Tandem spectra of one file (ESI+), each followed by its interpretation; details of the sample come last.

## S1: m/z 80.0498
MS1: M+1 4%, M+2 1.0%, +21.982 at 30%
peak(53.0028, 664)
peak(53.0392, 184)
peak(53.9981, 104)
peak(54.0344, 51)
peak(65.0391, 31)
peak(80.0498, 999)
No confident match or formula. Retention 9.1 min. Collision energy 30.

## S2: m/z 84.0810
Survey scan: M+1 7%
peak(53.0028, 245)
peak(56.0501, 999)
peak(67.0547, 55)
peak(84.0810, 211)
The ion is C5H10N+. Retention 9.4 min. Collision energy 30.
Structure candidates for C5H9N [M+H]+, most likely first: Pentanenitrile, CCCCC#N, p=0.31; 2-methyl-3-methylideneazetidine, C=C1CNC1C, p=0.04; none of these, p=0.65
Peak assignments: m/z 84.0810 precursor; m/z 67.0547 C5H7+ loss of NH3; m/z 56.0501 C3H6N+ loss of C2H4

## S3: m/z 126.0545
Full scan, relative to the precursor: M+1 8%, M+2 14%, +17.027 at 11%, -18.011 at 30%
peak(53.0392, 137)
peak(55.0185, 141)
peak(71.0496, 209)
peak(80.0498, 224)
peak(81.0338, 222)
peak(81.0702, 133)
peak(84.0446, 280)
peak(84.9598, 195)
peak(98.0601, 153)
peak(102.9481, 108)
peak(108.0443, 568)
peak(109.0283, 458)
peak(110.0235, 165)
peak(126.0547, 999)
The ion is C6H8NO2+. Retention 9.1 min. Collision energy 30.
Peak assignments: m/z 126.0547 precursor; m/z 110.0235 C5H4NO2+ loss of CH4; m/z 109.0283 C6H5O2+ loss of NH3; m/z 108.0443 C6H6NO+ loss of H2O; m/z 98.0601 C5H8NO+ loss of CO; m/z 84.0446 C4H6NO+ loss of C2H2O; m/z 81.0338 C5H5O+ loss of CH3NO; m/z 80.0498 C5H6N+ loss of CH2O2; m/z 71.0496 C4H7O+ loss of C2HNO; m/z 55.0185 C3H3O+ loss of C3H5NO; m/z 53.0392 C4H5+ loss of C2H3NO2

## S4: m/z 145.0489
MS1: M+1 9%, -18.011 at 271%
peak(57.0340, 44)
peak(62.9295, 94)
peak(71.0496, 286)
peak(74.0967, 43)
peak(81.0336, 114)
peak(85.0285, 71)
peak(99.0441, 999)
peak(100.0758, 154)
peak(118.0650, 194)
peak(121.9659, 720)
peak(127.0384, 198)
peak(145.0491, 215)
The ion is C6H9O4+. Retention 9.2 min. Collision energy 30.
Peak assignments: m/z 145.0491 precursor; m/z 127.0384 C6H7O3+ loss of H2O; m/z 99.0441 C5H7O2+ loss of CH2O2; m/z 85.0285 C4H5O2+ loss of C2H4O2; m/z 81.0336 C5H5O+ loss of CH2O2 + H2O; m/z 71.0496 C4H7O+ loss of C2H2O3; m/z 57.0340 C3H5O+ loss of C3H4O3

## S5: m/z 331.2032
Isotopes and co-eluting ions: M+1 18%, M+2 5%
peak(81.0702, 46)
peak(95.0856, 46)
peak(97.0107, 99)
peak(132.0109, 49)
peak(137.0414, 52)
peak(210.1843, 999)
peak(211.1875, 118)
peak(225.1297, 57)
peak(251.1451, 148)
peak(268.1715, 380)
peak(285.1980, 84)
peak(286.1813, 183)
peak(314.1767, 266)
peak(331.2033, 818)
The ion is C16H31N2O3S+. Class: Carboxylic acids and derivatives. Retention 9.3 min. Collision energy 30.
Peak assignments: m/z 331.2033 precursor; m/z 251.1451 C15H23OS+ loss of CH8N2O2; m/z 225.1297 C13H21OS+; m/z 210.1843 C13H24NO+; m/z 137.0414 C8H9S+; m/z 132.0109 C4H6NO2S+; m/z 97.0107 C5H5S+; m/z 95.0856 C7H11+; m/z 81.0702 C6H9+

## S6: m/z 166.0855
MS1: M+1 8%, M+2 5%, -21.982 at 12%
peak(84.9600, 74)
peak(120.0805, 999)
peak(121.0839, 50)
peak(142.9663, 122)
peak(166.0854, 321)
The ion is C9H12NO2+. Class: Carboxylic acids and derivatives. Possibly formed in the source. Retention 9.2 min. Collision energy 30.
Peak assignments: m/z 166.0854 precursor; m/z 120.0805 C8H10N+ loss of CH2O2

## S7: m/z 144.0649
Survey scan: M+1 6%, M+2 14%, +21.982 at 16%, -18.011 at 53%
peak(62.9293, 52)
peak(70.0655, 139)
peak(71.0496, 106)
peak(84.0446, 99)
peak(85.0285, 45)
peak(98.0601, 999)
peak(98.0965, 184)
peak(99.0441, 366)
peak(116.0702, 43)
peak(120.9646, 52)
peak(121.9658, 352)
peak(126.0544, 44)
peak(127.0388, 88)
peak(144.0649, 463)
The ion is C6H10NO3+. Retention 9.5 min. Collision energy 30.
Peak assignments: m/z 144.0649 precursor; m/z 127.0388 C6H7O3+ loss of NH3; m/z 126.0544 C6H8NO2+ loss of H2O; m/z 116.0702 C5H10NO2+ loss of CO; m/z 99.0441 C5H7O2+ loss of CH3NO; m/z 98.0601 C5H8NO+ loss of CH2O2; m/z 85.0285 C4H5O2+ loss of C2H5NO; m/z 84.0446 C4H6NO+ loss of C2H4O2; m/z 71.0496 C4H7O+ loss of C2H3NO2; m/z 70.0655 C4H8N+ loss of C2H2O3

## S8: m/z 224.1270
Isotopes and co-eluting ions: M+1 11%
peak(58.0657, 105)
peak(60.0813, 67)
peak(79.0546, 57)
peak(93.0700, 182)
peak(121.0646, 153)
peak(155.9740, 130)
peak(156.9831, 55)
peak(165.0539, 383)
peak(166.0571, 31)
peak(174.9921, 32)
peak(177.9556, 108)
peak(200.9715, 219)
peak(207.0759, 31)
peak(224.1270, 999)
The ion is C12H18NO3+. Retention 9.3 min. Collision energy 30.
Peak assignments: m/z 224.1270 precursor; m/z 165.0539 C9H9O3+ loss of C3H9N; m/z 121.0646 C8H9O+; m/z 93.0700 C7H9+; m/z 79.0546 C6H7+; m/z 60.0813 C3H10N+; m/z 58.0657 C3H8N+

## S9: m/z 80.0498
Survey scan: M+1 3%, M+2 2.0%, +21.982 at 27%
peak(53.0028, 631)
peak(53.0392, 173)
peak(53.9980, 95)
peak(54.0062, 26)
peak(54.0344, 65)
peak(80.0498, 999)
Unknown. Retention 9.4 min. Collision energy 30.

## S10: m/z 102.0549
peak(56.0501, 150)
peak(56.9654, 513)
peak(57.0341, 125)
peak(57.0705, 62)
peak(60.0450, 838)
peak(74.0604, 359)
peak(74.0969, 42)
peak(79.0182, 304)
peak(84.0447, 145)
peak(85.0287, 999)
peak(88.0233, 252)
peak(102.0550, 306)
The ion is C4H8NO2+. Retention 9.4 min. Collision energy 30.
Peak assignments: m/z 102.0550 precursor; m/z 85.0287 C4H5O2+ loss of NH3; m/z 84.0447 C4H6NO+ loss of H2O; m/z 74.0604 C3H8NO+ loss of CO; m/z 60.0450 C2H6NO+ loss of C2H2O; m/z 57.0341 C3H5O+ loss of CH3NO; m/z 56.0501 C3H6N+ loss of CH2O2

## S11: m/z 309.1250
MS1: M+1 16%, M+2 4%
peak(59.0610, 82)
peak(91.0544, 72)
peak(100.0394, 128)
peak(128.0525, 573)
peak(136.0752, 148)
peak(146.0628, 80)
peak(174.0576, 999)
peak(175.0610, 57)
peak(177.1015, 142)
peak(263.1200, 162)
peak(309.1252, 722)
The ion is C15H21N2O3S+. Class: Carboxylic acids and derivatives. Retention 9.4 min. Collision energy 30.
Peak assignments: m/z 309.1252 precursor; m/z 263.1200 C14H19N2OS+ loss of CH2O2; m/z 177.1015 C10H13N2O+; m/z 174.0576 C7H12NO2S+; m/z 146.0628 C6H12NOS+; m/z 136.0752 C8H10NO+; m/z 128.0525 C6H10NS+; m/z 100.0394 C4H6NO2+; m/z 91.0544 C7H7+; m/z 59.0610 C2H7N2+

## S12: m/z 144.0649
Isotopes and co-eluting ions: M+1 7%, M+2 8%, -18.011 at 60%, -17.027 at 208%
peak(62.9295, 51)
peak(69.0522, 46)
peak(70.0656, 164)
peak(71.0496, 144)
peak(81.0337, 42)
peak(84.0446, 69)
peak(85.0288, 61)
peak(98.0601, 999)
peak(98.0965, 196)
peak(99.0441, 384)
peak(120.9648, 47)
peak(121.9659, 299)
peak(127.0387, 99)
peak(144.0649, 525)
The ion is C6H10NO3+. Retention 9.2 min. Collision energy 30.
Peak assignments: m/z 144.0649 precursor; m/z 127.0387 C6H7O3+ loss of NH3; m/z 99.0441 C5H7O2+ loss of CH3NO; m/z 98.0601 C5H8NO+ loss of CH2O2; m/z 85.0288 C4H5O2+ loss of C2H5NO; m/z 84.0446 C4H6NO+ loss of C2H4O2; m/z 81.0337 C5H5O+ loss of CH5NO2; m/z 71.0496 C4H7O+ loss of C2H3NO2; m/z 70.0656 C4H8N+ loss of C2H2O3

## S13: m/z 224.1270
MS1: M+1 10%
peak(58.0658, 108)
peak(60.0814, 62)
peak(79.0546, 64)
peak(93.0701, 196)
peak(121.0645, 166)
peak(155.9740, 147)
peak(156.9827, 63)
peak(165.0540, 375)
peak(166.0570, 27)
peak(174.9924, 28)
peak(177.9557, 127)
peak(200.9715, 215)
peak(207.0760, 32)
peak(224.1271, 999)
The ion is C12H18NO3+. Retention 9.2 min. Collision energy 30.
Peak assignments: m/z 224.1271 precursor; m/z 165.0540 C9H9O3+ loss of C3H9N; m/z 121.0645 C8H9O+; m/z 93.0701 C7H9+; m/z 79.0546 C6H7+; m/z 60.0814 C3H10N+; m/z 58.0658 C3H8N+

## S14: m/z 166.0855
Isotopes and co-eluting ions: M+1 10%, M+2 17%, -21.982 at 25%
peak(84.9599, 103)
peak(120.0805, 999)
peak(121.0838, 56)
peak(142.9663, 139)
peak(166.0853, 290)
The ion is C9H12NO2+. Class: Carboxylic acids and derivatives. Retention 9.1 min. Collision energy 30.
Peak assignments: m/z 166.0853 precursor; m/z 120.0805 C8H10N+ loss of CH2O2

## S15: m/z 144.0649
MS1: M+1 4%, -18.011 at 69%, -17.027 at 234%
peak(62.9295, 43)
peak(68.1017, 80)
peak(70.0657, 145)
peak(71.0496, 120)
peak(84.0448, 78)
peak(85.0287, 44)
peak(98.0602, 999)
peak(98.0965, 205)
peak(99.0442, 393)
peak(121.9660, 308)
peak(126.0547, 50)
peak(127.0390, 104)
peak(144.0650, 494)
The ion is C6H10NO3+. Retention 9.3 min. Collision energy 30.
Peak assignments: m/z 144.0650 precursor; m/z 127.0390 C6H7O3+ loss of NH3; m/z 126.0547 C6H8NO2+ loss of H2O; m/z 99.0442 C5H7O2+ loss of CH3NO; m/z 98.0602 C5H8NO+ loss of CH2O2; m/z 85.0287 C4H5O2+ loss of C2H5NO; m/z 84.0448 C4H6NO+ loss of C2H4O2; m/z 71.0496 C4H7O+ loss of C2H3NO2; m/z 70.0657 C4H8N+ loss of C2H2O3

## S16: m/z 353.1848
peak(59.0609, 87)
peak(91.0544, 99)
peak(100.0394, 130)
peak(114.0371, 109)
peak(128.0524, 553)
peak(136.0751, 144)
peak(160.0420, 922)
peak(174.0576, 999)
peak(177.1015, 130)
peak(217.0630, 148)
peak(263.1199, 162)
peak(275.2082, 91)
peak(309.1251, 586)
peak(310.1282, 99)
The ion is C16H30N2NaO3S+. Class: Carboxylic acids and derivatives. Another ion of the same compound would help confirm this. Retention 9.5 min. Collision energy 30.
Peak assignments: m/z 309.1251 C13H22N2NaO3S+ loss of C3H8; m/z 275.2082 C15H28N2NaO+ loss of CH2O2S; m/z 217.0630 C8H13N2O3S+; m/z 177.1015 C10H13N2O+; m/z 174.0576 C7H12NO2S+; m/z 160.0420 C6H10NO2S+; m/z 136.0751 C8H10NO+; m/z 128.0524 C6H10NS+; m/z 114.0371 C5H8NS+; m/z 100.0394 C4H6NO2+; m/z 91.0544 C7H7+; m/z 59.0609 C2H7N2+

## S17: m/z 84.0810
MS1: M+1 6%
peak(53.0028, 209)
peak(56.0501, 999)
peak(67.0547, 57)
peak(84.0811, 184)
The ion is C5H10N+. Retention 9.2 min. Collision energy 30.
Structure candidates for C5H9N [M+H]+, most likely first: Pentanenitrile, CCCCC#N, p=0.31; 2-methyl-3-methylideneazetidine, C=C1CNC1C, p=0.04; none of these, p=0.65
Peak assignments: m/z 84.0811 precursor; m/z 67.0547 C5H7+ loss of NH3; m/z 56.0501 C3H6N+ loss of C2H4

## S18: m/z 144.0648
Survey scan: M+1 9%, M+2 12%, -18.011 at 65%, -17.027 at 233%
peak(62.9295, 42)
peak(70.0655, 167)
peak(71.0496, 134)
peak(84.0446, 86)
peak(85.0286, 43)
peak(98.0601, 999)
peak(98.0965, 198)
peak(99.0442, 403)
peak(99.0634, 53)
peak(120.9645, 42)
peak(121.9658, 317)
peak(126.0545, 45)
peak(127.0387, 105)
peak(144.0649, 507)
The ion is C6H10NO3+. Retention 9.1 min. Collision energy 30.
Peak assignments: m/z 144.0649 precursor; m/z 127.0387 C6H7O3+ loss of NH3; m/z 126.0545 C6H8NO2+ loss of H2O; m/z 99.0442 C5H7O2+ loss of CH3NO; m/z 98.0601 C5H8NO+ loss of CH2O2; m/z 85.0286 C4H5O2+ loss of C2H5NO; m/z 84.0446 C4H6NO+ loss of C2H4O2; m/z 71.0496 C4H7O+ loss of C2H3NO2; m/z 70.0655 C4H8N+ loss of C2H2O3

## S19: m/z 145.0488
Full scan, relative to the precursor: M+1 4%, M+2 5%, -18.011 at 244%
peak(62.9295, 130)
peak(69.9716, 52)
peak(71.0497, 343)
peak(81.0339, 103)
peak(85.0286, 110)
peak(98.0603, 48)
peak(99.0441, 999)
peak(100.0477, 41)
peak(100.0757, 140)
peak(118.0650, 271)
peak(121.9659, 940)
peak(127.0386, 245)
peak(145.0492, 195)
The ion is C6H9O4+. Retention 9.5 min. Collision energy 30.
Peak assignments: m/z 145.0492 precursor; m/z 127.0386 C6H7O3+ loss of H2O; m/z 99.0441 C5H7O2+ loss of CH2O2; m/z 85.0286 C4H5O2+ loss of C2H4O2; m/z 81.0339 C5H5O+ loss of CH2O2 + H2O; m/z 71.0497 C4H7O+ loss of C2H2O3

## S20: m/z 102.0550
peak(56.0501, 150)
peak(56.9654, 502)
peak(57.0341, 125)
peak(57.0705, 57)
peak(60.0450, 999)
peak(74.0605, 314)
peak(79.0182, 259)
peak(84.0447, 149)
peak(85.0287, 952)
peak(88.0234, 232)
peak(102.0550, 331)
The ion is C4H8NO2+. Retention 9.1 min. Collision energy 30.
Peak assignments: m/z 102.0550 precursor; m/z 85.0287 C4H5O2+ loss of NH3; m/z 84.0447 C4H6NO+ loss of H2O; m/z 74.0605 C3H8NO+ loss of CO; m/z 60.0450 C2H6NO+ loss of C2H2O; m/z 57.0341 C3H5O+ loss of CH3NO; m/z 56.0501 C3H6N+ loss of CH2O2

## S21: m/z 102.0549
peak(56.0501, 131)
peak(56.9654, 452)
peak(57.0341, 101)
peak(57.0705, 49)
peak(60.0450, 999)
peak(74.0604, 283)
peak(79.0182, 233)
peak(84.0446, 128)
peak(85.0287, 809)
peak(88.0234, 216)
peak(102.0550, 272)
The ion is C4H8NO2+. Retention 9.3 min. Collision energy 30.
Peak assignments: m/z 102.0550 precursor; m/z 85.0287 C4H5O2+ loss of NH3; m/z 84.0446 C4H6NO+ loss of H2O; m/z 74.0604 C3H8NO+ loss of CO; m/z 60.0450 C2H6NO+ loss of C2H2O; m/z 57.0341 C3H5O+ loss of CH3NO; m/z 56.0501 C3H6N+ loss of CH2O2

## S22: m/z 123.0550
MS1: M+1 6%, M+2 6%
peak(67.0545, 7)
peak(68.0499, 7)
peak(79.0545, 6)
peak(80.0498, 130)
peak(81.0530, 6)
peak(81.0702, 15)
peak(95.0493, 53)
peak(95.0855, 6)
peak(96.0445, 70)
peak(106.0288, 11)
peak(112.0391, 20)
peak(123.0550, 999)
The ion is C6H7N2O+. Class: Pyridines and derivatives. Retention 9.1 min. Collision energy 30.
Peak assignments: m/z 123.0550 precursor; m/z 106.0288 C6H4NO+ loss of NH3; m/z 96.0445 C5H6NO+ loss of HCN; m/z 80.0498 C5H6N+ loss of HNCO; m/z 68.0499 C4H6N+ loss of C2HNO; m/z 67.0545 C5H7+ loss of CN2O

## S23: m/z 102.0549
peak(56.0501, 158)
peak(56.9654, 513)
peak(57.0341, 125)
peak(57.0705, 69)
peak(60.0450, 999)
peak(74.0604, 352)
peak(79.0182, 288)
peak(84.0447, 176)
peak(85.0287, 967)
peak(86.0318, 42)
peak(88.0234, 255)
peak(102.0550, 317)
The ion is C4H8NO2+. Retention 9.2 min. Collision energy 30.
Peak assignments: m/z 102.0550 precursor; m/z 85.0287 C4H5O2+ loss of NH3; m/z 84.0447 C4H6NO+ loss of H2O; m/z 74.0604 C3H8NO+ loss of CO; m/z 60.0450 C2H6NO+ loss of C2H2O; m/z 57.0341 C3H5O+ loss of CH3NO; m/z 56.0501 C3H6N+ loss of CH2O2

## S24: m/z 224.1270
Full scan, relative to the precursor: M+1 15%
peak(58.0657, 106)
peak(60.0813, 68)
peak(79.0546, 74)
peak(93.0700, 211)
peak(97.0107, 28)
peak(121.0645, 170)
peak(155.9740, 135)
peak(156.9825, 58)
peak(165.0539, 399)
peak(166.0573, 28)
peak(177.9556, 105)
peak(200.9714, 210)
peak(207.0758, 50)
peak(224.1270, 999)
The ion is C12H18NO3+. Retention 9.4 min. Collision energy 30.
Peak assignments: m/z 224.1270 precursor; m/z 165.0539 C9H9O3+ loss of C3H9N; m/z 121.0645 C8H9O+; m/z 93.0700 C7H9+; m/z 79.0546 C6H7+; m/z 60.0813 C3H10N+; m/z 58.0657 C3H8N+

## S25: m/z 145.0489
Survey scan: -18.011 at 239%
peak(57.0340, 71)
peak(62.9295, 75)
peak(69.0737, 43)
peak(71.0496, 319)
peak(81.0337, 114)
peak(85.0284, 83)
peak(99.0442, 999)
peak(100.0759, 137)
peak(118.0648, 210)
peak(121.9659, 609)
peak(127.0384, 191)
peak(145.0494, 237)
The ion is C6H9O4+. Retention 9.1 min. Collision energy 30.
Peak assignments: m/z 145.0494 precursor; m/z 127.0384 C6H7O3+ loss of H2O; m/z 99.0442 C5H7O2+ loss of CH2O2; m/z 85.0284 C4H5O2+ loss of C2H4O2; m/z 81.0337 C5H5O+ loss of CH2O2 + H2O; m/z 71.0496 C4H7O+ loss of C2H2O3; m/z 57.0340 C3H5O+ loss of C3H4O3

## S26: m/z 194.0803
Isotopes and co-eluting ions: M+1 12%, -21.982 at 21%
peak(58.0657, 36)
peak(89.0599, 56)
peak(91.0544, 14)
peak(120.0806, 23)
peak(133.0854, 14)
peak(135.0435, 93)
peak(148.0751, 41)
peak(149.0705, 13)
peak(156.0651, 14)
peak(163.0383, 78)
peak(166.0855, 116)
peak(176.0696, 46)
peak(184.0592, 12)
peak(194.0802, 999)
The ion is C10H12NO3+. Retention 9.3 min. Collision energy 30.
Structure candidates for C10H11NO3 [M+H]+, most likely first: N-[(E)-2-(2,5-dihydroxyphenyl)ethenyl]-N-methylformamide, CN(C=O)C=Cc1cc(O)ccc1O, p=0.37; 3-hydroxy-1,7-dimethyl-2,3-dihydroindole-5,6-dione, CC1=C2C(=CC(=O)C1=O)C(O)CN2C, p=0.06; none of these, p=0.57
Peak assignments: m/z 194.0802 precursor; m/z 176.0696 C10H10NO2+ loss of H2O; m/z 166.0855 C9H12NO2+ loss of CO; m/z 163.0383 C9H7O3+ loss of CH5N; m/z 156.0651 C7H10NO3+ loss of C3H2; m/z 148.0751 C9H10NO+ loss of CH2O2; m/z 135.0435 C8H7O2+ loss of C2H5NO; m/z 120.0806 C8H10N+ loss of C2H2O3; m/z 91.0544 C7H7+; m/z 89.0599 C4H9O2+; m/z 58.0657 C3H8N+

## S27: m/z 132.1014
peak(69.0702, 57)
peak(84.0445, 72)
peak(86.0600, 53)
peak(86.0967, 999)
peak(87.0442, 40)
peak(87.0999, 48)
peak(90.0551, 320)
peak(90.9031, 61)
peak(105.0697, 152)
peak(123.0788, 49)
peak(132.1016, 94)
C6H14NO2+; most likely C6H13NO2 as [M+H]+. No structure assigned. Retention 9.1 min. Collision energy 30.
Structure candidates for C6H13NO2 [M+H]+, most likely first: Leucine, CC(C)CC(N)C(=O)O, p=0.32; Isoleucine, CCC(C)C(N)C(=O)O, p=0.05; none of these, p=0.63
Peak assignments: m/z 132.1016 precursor; m/z 90.0551 C3H8NO2+ loss of C3H6; m/z 87.0442 C4H7O2+ loss of C2H7N; m/z 86.0967 C5H12N+ loss of CH2O2; m/z 86.0600 C4H8NO+ loss of C2H6O; m/z 84.0445 C4H6NO+ loss of C2H8O; m/z 69.0702 C5H9+ loss of CH5NO2

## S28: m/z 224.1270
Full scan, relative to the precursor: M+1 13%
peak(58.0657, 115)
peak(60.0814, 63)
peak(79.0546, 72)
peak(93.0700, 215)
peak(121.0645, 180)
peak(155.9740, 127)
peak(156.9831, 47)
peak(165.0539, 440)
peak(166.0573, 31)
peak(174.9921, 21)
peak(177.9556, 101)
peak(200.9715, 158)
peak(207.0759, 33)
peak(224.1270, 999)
The ion is C12H18NO3+. Retention 9.1 min. Collision energy 30.
Peak assignments: m/z 224.1270 precursor; m/z 165.0539 C9H9O3+ loss of C3H9N; m/z 121.0645 C8H9O+; m/z 93.0700 C7H9+; m/z 79.0546 C6H7+; m/z 60.0814 C3H10N+; m/z 58.0657 C3H8N+

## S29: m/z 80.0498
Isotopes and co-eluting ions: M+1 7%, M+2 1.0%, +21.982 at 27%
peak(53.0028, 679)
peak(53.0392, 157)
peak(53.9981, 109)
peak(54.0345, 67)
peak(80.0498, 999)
No confident match or formula. Retention 9.3 min. Collision energy 30.

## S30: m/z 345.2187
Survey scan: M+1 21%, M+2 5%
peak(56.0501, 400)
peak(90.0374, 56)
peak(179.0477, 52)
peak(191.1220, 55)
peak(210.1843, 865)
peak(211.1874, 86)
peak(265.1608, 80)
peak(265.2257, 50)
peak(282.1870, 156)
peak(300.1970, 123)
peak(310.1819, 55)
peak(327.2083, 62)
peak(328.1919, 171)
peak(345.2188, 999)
Not annotated. Retention 9.3 min. Collision energy 30.

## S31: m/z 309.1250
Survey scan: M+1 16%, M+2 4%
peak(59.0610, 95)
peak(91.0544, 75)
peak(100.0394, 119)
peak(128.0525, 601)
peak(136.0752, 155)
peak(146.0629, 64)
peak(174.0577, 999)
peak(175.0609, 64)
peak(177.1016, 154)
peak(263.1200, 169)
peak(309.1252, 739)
The ion is C15H21N2O3S+. Class: Carboxylic acids and derivatives. Retention 9.3 min. Collision energy 30.
Peak assignments: m/z 309.1252 precursor; m/z 263.1200 C14H19N2OS+ loss of CH2O2; m/z 177.1016 C10H13N2O+; m/z 174.0577 C7H12NO2S+; m/z 146.0629 C6H12NOS+; m/z 136.0752 C8H10NO+; m/z 128.0525 C6H10NS+; m/z 100.0394 C4H6NO2+; m/z 91.0544 C7H7+; m/z 59.0610 C2H7N2+

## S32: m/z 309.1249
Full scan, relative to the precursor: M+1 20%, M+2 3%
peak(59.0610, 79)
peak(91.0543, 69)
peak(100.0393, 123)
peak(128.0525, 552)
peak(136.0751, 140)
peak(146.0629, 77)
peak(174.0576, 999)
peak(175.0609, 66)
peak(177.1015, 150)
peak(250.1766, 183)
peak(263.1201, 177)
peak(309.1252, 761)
The ion is C15H21N2O3S+. Retention 9.5 min. Collision energy 30.
Peak assignments: m/z 309.1252 precursor; m/z 263.1201 C14H19N2OS+ loss of CH2O2; m/z 177.1015 C10H13N2O+; m/z 174.0576 C7H12NO2S+; m/z 146.0629 C6H12NOS+; m/z 136.0751 C8H10NO+; m/z 128.0525 C6H10NS+; m/z 100.0393 C4H6NO2+; m/z 91.0543 C7H7+; m/z 59.0610 C2H7N2+

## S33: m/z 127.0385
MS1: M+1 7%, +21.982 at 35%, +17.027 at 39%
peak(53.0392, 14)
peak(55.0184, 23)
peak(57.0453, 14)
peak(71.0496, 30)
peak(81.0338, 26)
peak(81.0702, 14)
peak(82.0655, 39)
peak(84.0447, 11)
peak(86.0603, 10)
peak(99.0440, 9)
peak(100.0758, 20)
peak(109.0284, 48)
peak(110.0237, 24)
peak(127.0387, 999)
The ion is C6H7O3+. Retention 9.1 min. Collision energy 30.
Peak assignments: m/z 127.0387 precursor; m/z 109.0284 C6H5O2+ loss of H2O; m/z 99.0440 C5H7O2+ loss of CO; m/z 81.0338 C5H5O+ loss of CH2O2; m/z 71.0496 C4H7O+ loss of C2O2; m/z 55.0184 C3H3O+ loss of C3H4O2; m/z 53.0392 C4H5+ loss of C2H2O3

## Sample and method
Organism: Homo sapiens
Run details: material: colorectal cancer cells; treatment: nicotinamide 10 mM for 6 h, then pyruvate deprivation; genotype: SIRT3 knockdown (shSIRT3); strain: RKO; time: 72 h pyruvate deprivation; method: positive mode, HSS T3 reversed phase
Title: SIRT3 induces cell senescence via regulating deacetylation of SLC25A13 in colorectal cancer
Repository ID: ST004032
